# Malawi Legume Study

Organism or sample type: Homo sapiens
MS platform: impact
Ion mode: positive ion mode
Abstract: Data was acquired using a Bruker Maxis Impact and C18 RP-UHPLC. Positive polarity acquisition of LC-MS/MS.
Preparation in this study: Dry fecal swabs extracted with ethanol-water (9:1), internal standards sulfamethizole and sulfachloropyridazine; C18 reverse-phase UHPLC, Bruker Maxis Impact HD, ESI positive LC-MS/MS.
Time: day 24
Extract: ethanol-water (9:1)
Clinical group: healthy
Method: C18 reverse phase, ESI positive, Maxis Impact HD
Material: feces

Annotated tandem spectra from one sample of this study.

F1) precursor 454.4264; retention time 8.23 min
- 85.0988/0.133
- 166.1209/0.356
- 184.1339/0.335 C10H18NO2+
- 268.3016/0.133 C18H38N+
- 270.3153/0.478 C18H40N+
- 284.8143/0.143
- 436.4138/1.000 C28H54NO2+ (H2O lost)
- 437.4157/0.292
- 451.3817/0.159
- 454.4251/0.739 C28H56NO3+ precursor
Ion formula C28H56NO3+; adduct and structure open.
Possible structures for C28H55NO3 [M+H]+ (probability): 0.32 10-(octadecylamino)-10-oxodecanoic acid, CCCCCCCCCCCCCCCCCCNC(=O)CCCCCCCCC(=O)O; 0.68 other

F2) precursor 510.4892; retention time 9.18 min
- 175.9538/0.121
- 236.2366/0.687 C16H30N+
- 237.2423/0.098
- 264.2693/1.000 C18H34N+
- 265.2722/0.230
- 474.4697/0.088 C32H60NO+ (2 H2O lost)
- 475.4714/0.109
- 492.4784/0.941 C32H62NO2+ (H2O lost)
- 493.4826/0.616
- 494.4839/0.108
[M+H]+ of Cer 32:1;O2, C32H63NO3 (rule-based lipid annotation). Only the total of carbons and double bonds is known.

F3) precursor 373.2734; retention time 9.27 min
- 145.1022/0.203 C11H13+
- 171.1159/0.125 C13H15+
- 199.1464/0.085
- 245.1576/0.099
- 289.2163/0.087 C19H29O2+ (C5H8O lost)
- 337.2536/0.101 C24H33O+ (2 H2O lost)
- 355.2633/1.000 C24H35O2+ (H2O lost)
- 356.2650/0.241
- 357.2646/0.094
- 373.2694/0.262
Ion formula C24H37O3+; adduct and structure open.

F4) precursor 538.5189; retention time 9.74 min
- 252.2713/0.098
- 264.2686/1.000 C18H34N+
- 265.2746/0.193
- 282.2797/0.231 C18H36NO+
- 283.2838/0.046
- 502.4980/0.111 C34H64NO+ (2 H2O lost)
- 503.4953/0.040
- 520.5112/0.916 C34H66NO2+ (H2O lost)
- 521.5116/0.250
- 522.5156/0.095
ceramide; Cer 18:1;O2/16:0; C34H67NO3; [M+H]+.

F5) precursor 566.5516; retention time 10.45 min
- 90.9762/0.222
- 158.9653/0.427
- 226.9514/1.000
- 236.2372/0.253 C16H30N+
- 264.2674/0.941 C18H34N+
- 310.3170/0.267
- 362.9232/0.533
- 430.9198/0.191
- 548.5405/0.528 C36H70NO2+ (H2O lost)
- 549.5450/0.288
ceramide; Cer 18:1;O2/18:0; C36H71NO3; [M+H]+.
